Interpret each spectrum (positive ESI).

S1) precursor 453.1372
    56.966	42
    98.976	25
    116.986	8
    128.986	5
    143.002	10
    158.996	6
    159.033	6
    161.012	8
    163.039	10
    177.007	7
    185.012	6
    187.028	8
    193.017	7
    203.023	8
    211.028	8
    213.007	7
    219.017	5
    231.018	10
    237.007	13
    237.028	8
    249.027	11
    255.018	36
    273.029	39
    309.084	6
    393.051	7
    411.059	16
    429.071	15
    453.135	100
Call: No annotation. Energy setting: 27.5.

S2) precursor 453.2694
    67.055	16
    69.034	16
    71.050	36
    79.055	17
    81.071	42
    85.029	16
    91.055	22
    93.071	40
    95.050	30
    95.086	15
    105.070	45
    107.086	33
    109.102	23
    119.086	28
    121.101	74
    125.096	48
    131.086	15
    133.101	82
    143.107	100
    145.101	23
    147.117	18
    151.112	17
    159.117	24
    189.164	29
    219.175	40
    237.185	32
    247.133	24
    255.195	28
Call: Likely formula C21H40O10 ([M+H]+, ion C21H41O10+). Energy setting: 27.5.
Assigned peaks: 67.055 = C5H7+ | 69.034 = C4H5O+ | 71.050 = C4H7O+ | 79.055 = C6H7+ | 81.071 = C6H9+ | 85.029 = C4H5O2+ | 91.055 = C7H7+ | 93.071 = C7H9+ | 95.050 = C6H7O+ | 95.086 = C7H11+ | 105.070 = C8H9+ | 107.086 = C8H11+ | 109.102 = C8H13+ | 119.086 = C9H11+ | 121.101 = C9H13+ | 125.096 = C8H13O+ | 131.086 = C10H11+ | 133.101 = C10H13+ | 143.107 = C8H15O2+ | 145.101 = C11H13+ | 147.117 = C11H15+ | 151.112 = C10H15O+ | 159.117 = C12H15+ | 189.164 = C14H21+ | 219.175 = C15H23O+ | 237.185 = C15H25O2+ | 247.133 = C15H19O3+ | 255.195 = C15H27O3+

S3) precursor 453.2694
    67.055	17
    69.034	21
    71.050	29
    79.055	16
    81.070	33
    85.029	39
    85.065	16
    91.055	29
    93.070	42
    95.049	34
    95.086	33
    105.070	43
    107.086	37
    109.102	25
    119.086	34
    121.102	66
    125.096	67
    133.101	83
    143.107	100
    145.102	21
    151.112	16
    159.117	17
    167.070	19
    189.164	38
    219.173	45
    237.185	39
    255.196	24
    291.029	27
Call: Likely formula C21H40O10 ([M+H]+, ion C21H41O10+). Energy setting: 27.5.
Assigned peaks: 67.055 = C5H7+ | 69.034 = C4H5O+ | 71.050 = C4H7O+ | 79.055 = C6H7+ | 81.070 = C6H9+ | 85.029 = C4H5O2+ | 85.065 = C5H9O+ | 91.055 = C7H7+ | 93.070 = C7H9+ | 95.049 = C6H7O+ | 95.086 = C7H11+ | 105.070 = C8H9+ | 107.086 = C8H11+ | 109.102 = C8H13+ | 119.086 = C9H11+ | 121.102 = C9H13+ | 125.096 = C8H13O+ | 133.101 = C10H13+ | 143.107 = C8H15O2+ | 145.102 = C11H13+ | 151.112 = C10H15O+ | 159.117 = C12H15+ | 167.070 = C9H11O3+ | 189.164 = C14H21+ | 237.185 = C15H25O2+ | 255.196 = C15H27O3+

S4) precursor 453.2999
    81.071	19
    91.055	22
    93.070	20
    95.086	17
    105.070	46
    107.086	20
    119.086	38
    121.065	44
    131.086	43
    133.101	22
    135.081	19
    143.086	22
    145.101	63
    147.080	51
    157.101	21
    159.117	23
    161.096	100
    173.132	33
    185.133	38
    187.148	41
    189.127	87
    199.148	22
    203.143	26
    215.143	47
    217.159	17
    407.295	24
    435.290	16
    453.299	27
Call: Ion formula C29H41O4+; adduct and structure open. Energy setting: 27.5.
Assigned peaks: 81.071 = C6H9+ | 91.055 = C7H7+ | 93.070 = C7H9+ | 95.086 = C7H11+ | 105.070 = C8H9+ | 107.086 = C8H11+ | 119.086 = C9H11+ | 121.065 = C8H9O+ | 131.086 = C10H11+ | 133.101 = C10H13+ | 135.081 = C9H11O+ | 143.086 = C11H11+ | 145.101 = C11H13+ | 147.080 = C10H11O+ | 157.101 = C12H13+ | 159.117 = C12H15+ | 161.096 = C11H13O+ | 173.132 = C13H17+ | 185.133 = C14H17+ | 187.148 = C14H19+ | 189.127 = C13H17O+ | 199.148 = C15H19+ | 203.143 = C14H19O+ | 215.143 = C15H19O+ | 217.159 = C15H21O+ | 407.295 = C28H39O2+ (loss of CH2O2) | 435.290 = C29H39O3+ (loss of H2O) | 453.299 = C29H41O4+ precursor

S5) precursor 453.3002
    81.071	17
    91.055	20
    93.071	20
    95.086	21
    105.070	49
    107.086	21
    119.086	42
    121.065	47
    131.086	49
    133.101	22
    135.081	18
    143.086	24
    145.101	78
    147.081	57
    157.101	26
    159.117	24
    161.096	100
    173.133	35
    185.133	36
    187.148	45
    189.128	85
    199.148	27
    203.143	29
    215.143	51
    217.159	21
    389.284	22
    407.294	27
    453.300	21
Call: Ion formula C29H41O4+; adduct and structure open. Energy setting: 27.5.
Assigned peaks: 81.071 = C6H9+ | 91.055 = C7H7+ | 93.071 = C7H9+ | 95.086 = C7H11+ | 105.070 = C8H9+ | 107.086 = C8H11+ | 119.086 = C9H11+ | 121.065 = C8H9O+ | 131.086 = C10H11+ | 133.101 = C10H13+ | 135.081 = C9H11O+ | 143.086 = C11H11+ | 145.101 = C11H13+ | 147.081 = C10H11O+ | 157.101 = C12H13+ | 159.117 = C12H15+ | 161.096 = C11H13O+ | 173.133 = C13H17+ | 185.133 = C14H17+ | 187.148 = C14H19+ | 189.128 = C13H17O+ | 199.148 = C15H19+ | 203.143 = C14H19O+ | 215.143 = C15H19O+ | 217.159 = C15H21O+ | 389.284 = C28H37O+ (loss of CH2O2 + H2O) | 453.300 = C29H41O4+ precursor

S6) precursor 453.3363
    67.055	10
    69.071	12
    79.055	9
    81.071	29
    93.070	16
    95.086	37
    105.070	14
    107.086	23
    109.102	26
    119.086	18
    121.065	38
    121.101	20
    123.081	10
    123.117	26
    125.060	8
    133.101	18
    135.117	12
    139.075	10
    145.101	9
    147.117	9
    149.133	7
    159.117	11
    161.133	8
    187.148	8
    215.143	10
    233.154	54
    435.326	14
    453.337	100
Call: Formula only (level 4): ion C30H45O3+; adduct uncertain. Energy setting: 27.5.
Assigned peaks: 67.055 = C5H7+ | 69.071 = C5H9+ | 79.055 = C6H7+ | 81.071 = C6H9+ | 93.070 = C7H9+ | 95.086 = C7H11+ | 105.070 = C8H9+ | 107.086 = C8H11+ | 109.102 = C8H13+ | 119.086 = C9H11+ | 121.065 = C8H9O+ | 121.101 = C9H13+ | 123.081 = C8H11O+ | 123.117 = C9H15+ | 125.060 = C7H9O2+ | 133.101 = C10H13+ | 135.117 = C10H15+ | 139.075 = C8H11O2+ | 145.101 = C11H13+ | 147.117 = C11H15+ | 149.133 = C11H17+ | 159.117 = C12H15+ | 161.133 = C12H17+ | 187.148 = C14H19+ | 215.143 = C15H19O+ | 233.154 = C15H21O2+ | 435.326 = C30H43O2+ (loss of H2O) | 453.337 = C30H45O3+ precursor

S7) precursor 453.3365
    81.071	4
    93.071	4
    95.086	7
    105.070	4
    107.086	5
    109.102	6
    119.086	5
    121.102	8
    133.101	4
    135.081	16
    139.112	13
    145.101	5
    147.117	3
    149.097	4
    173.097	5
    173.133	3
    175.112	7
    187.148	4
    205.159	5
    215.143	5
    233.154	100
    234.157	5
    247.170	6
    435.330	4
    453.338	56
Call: Ion formula C30H45O3+; adduct and structure open. Likely class: Prenol lipids. Energy setting: 27.5.
Assigned peaks: 81.071 = C6H9+ | 93.071 = C7H9+ | 95.086 = C7H11+ | 105.070 = C8H9+ | 107.086 = C8H11+ | 109.102 = C8H13+ | 119.086 = C9H11+ | 121.102 = C9H13+ | 133.101 = C10H13+ | 135.081 = C9H11O+ | 139.112 = C9H15O+ | 145.101 = C11H13+ | 173.097 = C12H13O+ | 175.112 = C12H15O+ | 187.148 = C14H19+ | 205.159 = C14H21O+ | 215.143 = C15H19O+ | 233.154 = C15H21O2+ | 247.170 = C16H23O2+ | 453.338 = C30H45O3+ precursor

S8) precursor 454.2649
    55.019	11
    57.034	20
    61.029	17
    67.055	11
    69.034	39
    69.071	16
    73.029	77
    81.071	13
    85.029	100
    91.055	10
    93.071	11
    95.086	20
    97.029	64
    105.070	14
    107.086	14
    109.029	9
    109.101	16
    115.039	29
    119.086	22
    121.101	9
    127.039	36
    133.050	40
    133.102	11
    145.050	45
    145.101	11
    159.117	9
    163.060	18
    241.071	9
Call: Likely formula C20H36O10 ([M+NH4]+, ion C20H40NO10+). Energy setting: 27.5.
Assigned peaks: 55.019 = C3H3O+ | 57.034 = C3H5O+ | 61.029 = C2H5O2+ | 67.055 = C5H7+ | 69.034 = C4H5O+ | 69.071 = C5H9+ | 73.029 = C3H5O2+ | 81.071 = C6H9+ | 85.029 = C4H5O2+ | 91.055 = C7H7+ | 93.071 = C7H9+ | 95.086 = C7H11+ | 97.029 = C5H5O2+ | 105.070 = C8H9+ | 107.086 = C8H11+ | 109.029 = C6H5O2+ | 109.101 = C8H13+ | 115.039 = C5H7O3+ | 119.086 = C9H11+ | 121.101 = C9H13+ | 127.039 = C6H7O3+ | 133.050 = C5H9O4+ | 133.102 = C10H13+ | 145.050 = C6H9O4+ | 145.101 = C11H13+ | 159.117 = C12H15+ | 163.060 = C6H11O5+ | 241.071 = C11H13O6+

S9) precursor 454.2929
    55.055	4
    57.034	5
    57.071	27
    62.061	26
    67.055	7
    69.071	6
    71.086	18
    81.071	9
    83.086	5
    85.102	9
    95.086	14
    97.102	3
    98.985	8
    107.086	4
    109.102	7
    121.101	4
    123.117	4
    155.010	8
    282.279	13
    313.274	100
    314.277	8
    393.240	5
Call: [M+H]+ of LPE 16:0, C21H44NO7P (rule-based lipid annotation). Energy setting: 27.5.
Assigned peaks: 55.055 = C4H7+ | 57.034 = C3H5O+ | 57.071 = C4H9+ | 62.061 = C2H8NO+ | 67.055 = C5H7+ | 69.071 = C5H9+ | 71.086 = C5H11+ | 81.071 = C6H9+ | 83.086 = C6H11+ | 85.102 = C6H13+ | 95.086 = C7H11+ | 98.985 = H4O4P+ | 107.086 = C8H11+ | 109.102 = C8H13+ | 123.117 = C9H15+ | 155.010 = C3H8O5P+ | 282.279 = C18H36NO+ | 313.274 = C19H37O3+ | 393.240 = C19H38O6P+ (loss of C2H7NO)

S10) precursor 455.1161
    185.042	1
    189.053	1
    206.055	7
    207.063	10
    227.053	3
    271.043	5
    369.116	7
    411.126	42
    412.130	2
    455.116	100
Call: Likely formula C18H24O12 ([M+Na]+, ion C18H24NaO12+). Energy setting: 27.5.
Assigned peaks: 206.055 = C9H11NaO4+• | 207.063 = C9H12NaO4+ | 227.053 = C8H12NaO6+ | 271.043 = C9H12NaO8+ | 369.116 = C15H22NaO9+ (loss of C3H2O3) | 411.126 = C17H24NaO10+ (loss of CO2) | 455.116 = C18H24NaO12+ precursor
Chance of each structure for C18H24O12 [M+Na]+: COc1cc(CO)cc(OC)c1OC1OC(COC(=O)CC(=O)O)C(O)C(O)C1O (in silico) 0.19 | not listed 0.81

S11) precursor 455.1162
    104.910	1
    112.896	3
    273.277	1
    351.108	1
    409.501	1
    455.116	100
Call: Not annotated. Energy setting: 27.5.

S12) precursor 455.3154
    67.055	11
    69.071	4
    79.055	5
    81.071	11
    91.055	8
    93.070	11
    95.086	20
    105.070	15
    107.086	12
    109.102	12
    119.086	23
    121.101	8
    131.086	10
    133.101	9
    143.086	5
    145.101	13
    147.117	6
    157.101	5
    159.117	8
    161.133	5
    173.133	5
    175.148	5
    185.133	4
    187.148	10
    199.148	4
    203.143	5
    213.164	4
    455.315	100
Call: Ion formula C29H43O4+; adduct and structure open. Energy setting: 27.5.
Assigned peaks: 67.055 = C5H7+ | 69.071 = C5H9+ | 79.055 = C6H7+ | 81.071 = C6H9+ | 91.055 = C7H7+ | 93.070 = C7H9+ | 95.086 = C7H11+ | 105.070 = C8H9+ | 107.086 = C8H11+ | 109.102 = C8H13+ | 119.086 = C9H11+ | 121.101 = C9H13+ | 131.086 = C10H11+ | 133.101 = C10H13+ | 143.086 = C11H11+ | 145.101 = C11H13+ | 147.117 = C11H15+ | 157.101 = C12H13+ | 159.117 = C12H15+ | 161.133 = C12H17+ | 173.133 = C13H17+ | 175.148 = C13H19+ | 185.133 = C14H17+ | 187.148 = C14H19+ | 199.148 = C15H19+ | 203.143 = C14H19O+ | 213.164 = C16H21+ | 455.315 = C29H43O4+ precursor

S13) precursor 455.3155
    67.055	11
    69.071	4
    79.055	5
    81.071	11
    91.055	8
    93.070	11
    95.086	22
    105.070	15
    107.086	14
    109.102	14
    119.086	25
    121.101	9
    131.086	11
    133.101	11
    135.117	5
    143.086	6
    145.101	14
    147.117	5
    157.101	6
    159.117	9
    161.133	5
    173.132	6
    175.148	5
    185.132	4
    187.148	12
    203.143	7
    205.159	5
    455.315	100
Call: Ion formula C29H43O4+; adduct and structure open. Energy setting: 27.5.
Assigned peaks: 67.055 = C5H7+ | 69.071 = C5H9+ | 79.055 = C6H7+ | 81.071 = C6H9+ | 91.055 = C7H7+ | 93.070 = C7H9+ | 95.086 = C7H11+ | 105.070 = C8H9+ | 107.086 = C8H11+ | 109.102 = C8H13+ | 119.086 = C9H11+ | 121.101 = C9H13+ | 131.086 = C10H11+ | 133.101 = C10H13+ | 135.117 = C10H15+ | 143.086 = C11H11+ | 145.101 = C11H13+ | 147.117 = C11H15+ | 157.101 = C12H13+ | 159.117 = C12H15+ | 161.133 = C12H17+ | 173.132 = C13H17+ | 175.148 = C13H19+ | 185.132 = C14H17+ | 187.148 = C14H19+ | 203.143 = C14H19O+ | 205.159 = C14H21O+ | 455.315 = C29H43O4+ precursor

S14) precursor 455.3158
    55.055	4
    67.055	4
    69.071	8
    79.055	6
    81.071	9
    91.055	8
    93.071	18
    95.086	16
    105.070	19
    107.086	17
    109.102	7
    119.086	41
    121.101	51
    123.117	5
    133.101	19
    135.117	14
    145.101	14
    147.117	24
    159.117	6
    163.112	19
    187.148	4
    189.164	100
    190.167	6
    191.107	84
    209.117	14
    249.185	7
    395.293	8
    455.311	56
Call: No annotation. Energy setting: 27.5.

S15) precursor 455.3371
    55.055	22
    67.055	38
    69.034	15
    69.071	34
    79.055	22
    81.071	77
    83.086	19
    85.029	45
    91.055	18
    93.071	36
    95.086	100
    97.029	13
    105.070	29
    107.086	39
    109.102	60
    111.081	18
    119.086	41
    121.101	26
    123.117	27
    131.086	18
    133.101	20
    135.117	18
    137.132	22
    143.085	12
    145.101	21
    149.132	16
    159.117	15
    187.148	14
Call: Ion formula probably C26H47O6+. Energy setting: 27.5.
Assigned peaks: 55.055 = C4H7+ | 67.055 = C5H7+ | 69.034 = C4H5O+ | 69.071 = C5H9+ | 79.055 = C6H7+ | 81.071 = C6H9+ | 83.086 = C6H11+ | 85.029 = C4H5O2+ | 91.055 = C7H7+ | 93.071 = C7H9+ | 95.086 = C7H11+ | 97.029 = C5H5O2+ | 105.070 = C8H9+ | 107.086 = C8H11+ | 109.102 = C8H13+ | 111.081 = C7H11O+ | 119.086 = C9H11+ | 121.101 = C9H13+ | 123.117 = C9H15+ | 131.086 = C10H11+ | 133.101 = C10H13+ | 135.117 = C10H15+ | 137.132 = C10H17+ | 143.085 = C11H11+ | 145.101 = C11H13+ | 149.132 = C11H17+ | 159.117 = C12H15+ | 187.148 = C14H19+

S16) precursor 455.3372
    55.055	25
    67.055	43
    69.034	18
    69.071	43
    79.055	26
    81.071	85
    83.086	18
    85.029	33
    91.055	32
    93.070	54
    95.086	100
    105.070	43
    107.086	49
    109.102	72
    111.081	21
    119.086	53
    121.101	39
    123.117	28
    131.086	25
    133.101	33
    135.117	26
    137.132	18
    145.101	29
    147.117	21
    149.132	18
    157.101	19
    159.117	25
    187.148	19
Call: Formula C26H46O6 ([M+H]+), rings plus double bonds: 4. No structure assigned. Energy setting: 27.5.
Assigned peaks: 55.055 = C4H7+ | 67.055 = C5H7+ | 69.034 = C4H5O+ | 69.071 = C5H9+ | 79.055 = C6H7+ | 81.071 = C6H9+ | 83.086 = C6H11+ | 85.029 = C4H5O2+ | 91.055 = C7H7+ | 93.070 = C7H9+ | 95.086 = C7H11+ | 105.070 = C8H9+ | 107.086 = C8H11+ | 109.102 = C8H13+ | 111.081 = C7H11O+ | 119.086 = C9H11+ | 121.101 = C9H13+ | 123.117 = C9H15+ | 131.086 = C10H11+ | 133.101 = C10H13+ | 135.117 = C10H15+ | 137.132 = C10H17+ | 145.101 = C11H13+ | 147.117 = C11H15+ | 149.132 = C11H17+ | 157.101 = C12H13+ | 159.117 = C12H15+ | 187.148 = C14H19+

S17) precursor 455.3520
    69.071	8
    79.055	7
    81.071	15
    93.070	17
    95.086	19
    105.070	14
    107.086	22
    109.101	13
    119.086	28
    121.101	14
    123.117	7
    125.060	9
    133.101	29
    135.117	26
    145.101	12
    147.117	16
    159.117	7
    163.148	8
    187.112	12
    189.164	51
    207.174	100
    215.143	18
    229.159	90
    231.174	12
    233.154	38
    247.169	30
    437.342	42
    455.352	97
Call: Ion formula C30H47O3+; adduct and structure open. Likely class: Prenol lipids. Energy setting: 27.5.
Assigned peaks: 69.071 = C5H9+ | 79.055 = C6H7+ | 81.071 = C6H9+ | 93.070 = C7H9+ | 95.086 = C7H11+ | 105.070 = C8H9+ | 107.086 = C8H11+ | 109.101 = C8H13+ | 119.086 = C9H11+ | 121.101 = C9H13+ | 123.117 = C9H15+ | 125.060 = C7H9O2+ | 133.101 = C10H13+ | 135.117 = C10H15+ | 145.101 = C11H13+ | 147.117 = C11H15+ | 159.117 = C12H15+ | 163.148 = C12H19+ | 187.112 = C13H15O+ | 189.164 = C14H21+ | 207.174 = C14H23O+ | 215.143 = C15H19O+ | 229.159 = C16H21O+ | 231.174 = C16H23O+ | 233.154 = C15H21O2+ | 247.169 = C16H23O2+ | 437.342 = C30H45O2+ (loss of H2O) | 455.352 = C30H47O3+ precursor

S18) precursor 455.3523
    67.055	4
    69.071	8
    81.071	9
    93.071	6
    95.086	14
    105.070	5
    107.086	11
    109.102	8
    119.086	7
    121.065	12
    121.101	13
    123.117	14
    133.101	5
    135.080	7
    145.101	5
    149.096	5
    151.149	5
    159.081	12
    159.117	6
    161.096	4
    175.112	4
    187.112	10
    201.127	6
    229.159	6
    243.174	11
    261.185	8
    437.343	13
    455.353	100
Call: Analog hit: Protopanaxatriol | CC(C)=CCCC(C)(O)C1CCC2(C)C1C(O)CC1C3(C)CCC(O)C(C)(C)C3C(O)CC12C | [M+H-2H2O]+ | delta +13.9793 | +O -H2. That gives C30H47O3+. The scaffold is a hypothesis. Energy setting: 27.5.
Assigned peaks: 67.055 = C5H7+ | 69.071 = C5H9+ | 81.071 = C6H9+ | 93.071 = C7H9+ | 95.086 = C7H11+ | 105.070 = C8H9+ | 107.086 = C8H11+ | 109.102 = C8H13+ | 119.086 = C9H11+ | 121.065 = C8H9O+ | 121.101 = C9H13+ | 123.117 = C9H15+ | 133.101 = C10H13+ | 135.080 = C9H11O+ | 145.101 = C11H13+ | 149.096 = C10H13O+ | 159.081 = C11H11O+ | 159.117 = C12H15+ | 161.096 = C11H13O+ | 175.112 = C12H15O+ | 187.112 = C13H15O+ | 201.127 = C14H17O+ | 229.159 = C16H21O+ | 437.343 = C30H45O2+ (loss of H2O) | 455.353 = C30H47O3+ precursor

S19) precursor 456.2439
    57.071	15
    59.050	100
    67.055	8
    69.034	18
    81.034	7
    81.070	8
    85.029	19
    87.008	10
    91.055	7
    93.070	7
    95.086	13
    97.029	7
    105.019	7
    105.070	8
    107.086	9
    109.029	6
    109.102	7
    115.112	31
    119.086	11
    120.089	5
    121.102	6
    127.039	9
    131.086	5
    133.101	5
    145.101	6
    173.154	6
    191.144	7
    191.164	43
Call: Likely formula C19H34O11 ([M+NH4]+, ion C19H38NO11+). Energy setting: 27.5.
Assigned peaks: 57.071 = C4H9+ | 59.050 = C3H7O+ | 67.055 = C5H7+ | 69.034 = C4H5O+ | 81.034 = C5H5O+ | 81.070 = C6H9+ | 85.029 = C4H5O2+ | 87.008 = C3H3O3+ | 91.055 = C7H7+ | 93.070 = C7H9+ | 95.086 = C7H11+ | 97.029 = C5H5O2+ | 105.019 = C3H5O4+ | 105.070 = C8H9+ | 107.086 = C8H11+ | 109.029 = C6H5O2+ | 109.102 = C8H13+ | 115.112 = C7H15O+ | 119.086 = C9H11+ | 121.102 = C9H13+ | 127.039 = C6H7O3+ | 131.086 = C10H11+ | 133.101 = C10H13+ | 145.101 = C11H13+ | 173.154 = C10H21O2+ | 191.144 = C13H19O+ | 191.164 = C10H23O3+

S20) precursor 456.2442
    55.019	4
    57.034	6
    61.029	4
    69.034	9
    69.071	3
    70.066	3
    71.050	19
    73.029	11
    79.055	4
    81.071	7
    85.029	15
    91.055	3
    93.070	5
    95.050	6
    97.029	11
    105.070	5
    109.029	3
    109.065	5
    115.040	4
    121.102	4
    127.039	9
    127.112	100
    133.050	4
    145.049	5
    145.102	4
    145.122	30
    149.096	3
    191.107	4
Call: Likely formula C19H34O11 ([M+NH4]+, ion C19H38NO11+). Energy setting: 27.5.
Assigned peaks: 57.034 = C3H5O+ | 69.034 = C4H5O+ | 71.050 = C4H7O+ | 73.029 = C3H5O2+ | 81.071 = C6H9+ | 85.029 = C4H5O2+ | 93.070 = C7H9+ | 95.050 = C6H7O+ | 97.029 = C5H5O2+ | 105.070 = C8H9+ | 109.065 = C7H9O+ | 127.039 = C6H7O3+ | 127.112 = C8H15O+ | 145.049 = C6H9O4+ | 145.122 = C8H17O2+ | 191.107 = C12H15O2+

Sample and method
Species named by the depositors: Platycodon grandiflorus
Acquired on: Q Exactive
Dataset: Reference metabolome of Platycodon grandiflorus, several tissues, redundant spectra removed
